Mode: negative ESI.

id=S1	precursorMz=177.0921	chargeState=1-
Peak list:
• (69.0408 0.008)
• (91.9183 0.030)
• (94.9805 0.047)
• (96.9601 0.098)
• (101.0243 0.009)
• (133.0659 0.034) C9H9O- (C2H4O lost)
• (135.0083 0.011)
• (135.0450 0.009)
• (149.0970 0.381) C10H13O- (CO lost)
• (150.1007 0.037)
• (156.9433 0.102)
• (157.9433 0.027)
• (162.0258 0.058)
• (175.0984 0.011)
• (177.0921 1.000) C11H13O2- (precursor)
Interpretation: Likely formula C11H14O2 ([M-H]-, ion C11H13O2-). Confidence 0.93. It comes off at 476 s. CE 30.
Candidates for C11H14O2 [M-H]-, with the chance of each: 5-tert-butyl-2-hydroxybenzaldehyde, CC(C)(C)c1ccc(O)c(C=O)c1 0.17; 2-hydroxy-4-methyl-5-propan-2-ylbenzaldehyde, Cc1cc(O)c(C=O)cc1C(C)C 0.06; 3-tert-Butyl-2-hydroxybenzaldehyde, CC(C)(C)c1cccc(C=O)c1O 0.05; not listed 0.72

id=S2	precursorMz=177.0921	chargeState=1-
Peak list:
• (51.9833 0.008)
• (59.0137 0.011)
• (85.0544 0.010)
• (94.9805 0.024)
• (96.9547 0.012)
• (96.9601 0.093)
• (133.0656 0.022) C9H9O- (C2H4O lost)
• (135.0462 0.011)
• (135.0822 0.009)
• (149.0970 0.400) C10H13O- (CO lost)
• (150.1004 0.039)
• (150.9481 0.010)
• (156.9433 0.077)
• (157.9427 0.019)
• (162.0258 0.073)
• (177.0920 1.000) C11H13O2- (precursor)
Interpretation: Likely formula C11H14O2 ([M-H]-, ion C11H13O2-). Confidence 0.92. It comes off at 498 s. CE 30.
Candidates for C11H14O2 [M-H]-, with the chance of each: 5-tert-butyl-2-hydroxybenzaldehyde, CC(C)(C)c1ccc(O)c(C=O)c1 0.13; 3-tert-Butyl-2-hydroxybenzaldehyde, CC(C)(C)c1cccc(C=O)c1O 0.05; 2-hydroxy-4-methyl-5-propan-2-ylbenzaldehyde, Cc1cc(O)c(C=O)cc1C(C)C 0.04; 6-hydroxy-2-methyl-3-propan-2-ylbenzaldehyde, Cc1c(C(C)C)ccc(O)c1C=O 0.03; 2-hydroxy-3-methyl-6-propan-2-ylbenzaldehyde, Cc1ccc(C(C)C)c(C=O)c1O 0.03; not listed 0.72

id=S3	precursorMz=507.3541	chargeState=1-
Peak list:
• (59.0138 1.000) C2H3O2-
• (405.2863 0.087) C21H41O7-
• (406.2890 0.028)
• (447.3329 0.079) C24H47O7- (C2H4O2 lost)
• (448.3363 0.027)
Interpretation: Formula only (level 4): ion C26H51O9-; adduct uncertain. It comes off at 567 s. CE 30.

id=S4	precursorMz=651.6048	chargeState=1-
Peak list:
• (57.0345 0.020)
• (59.0138 1.000) C2H3O2-
• (60.0171 0.021)
• (61.9883 0.147)
• (282.2822 0.027)
• (325.3220 0.144) C20H41N2O-
• (326.3264 0.030)
• (591.5836 0.183) C38H75N2O2- (C2H4O2 lost)
• (592.5873 0.087)
Interpretation: Ion formula C40H79N2O4-; adduct and structure open. Confidence 0.93. It comes off at 661 s. CE 30.

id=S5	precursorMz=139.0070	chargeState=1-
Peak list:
• (59.0138 1.000) C2H3O2- (CH4O2S lost)
• (76.9701 0.021)
• (94.9806 0.149) CH3O3S- (C2H4O lost)
• (96.9601 0.199) HO4S- (C3H6 lost)
• (108.0217 0.025)
• (139.0069 0.116) C3H7O4S- (precursor)
Interpretation: Likely formula C3H8O4S ([M-H]-, ion C3H7O4S-). Confidence 0.90. It comes off at 688 s. CE 30.

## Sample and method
MS platform: Thermo Q Exactive Orbitrap
Run details: run type: blank; chromatography: Reversed phase; ACQUITY UPLC BEH C18 (50 x 2.1 mm, 1.7 µm); material: Blood (serum)
Dataset: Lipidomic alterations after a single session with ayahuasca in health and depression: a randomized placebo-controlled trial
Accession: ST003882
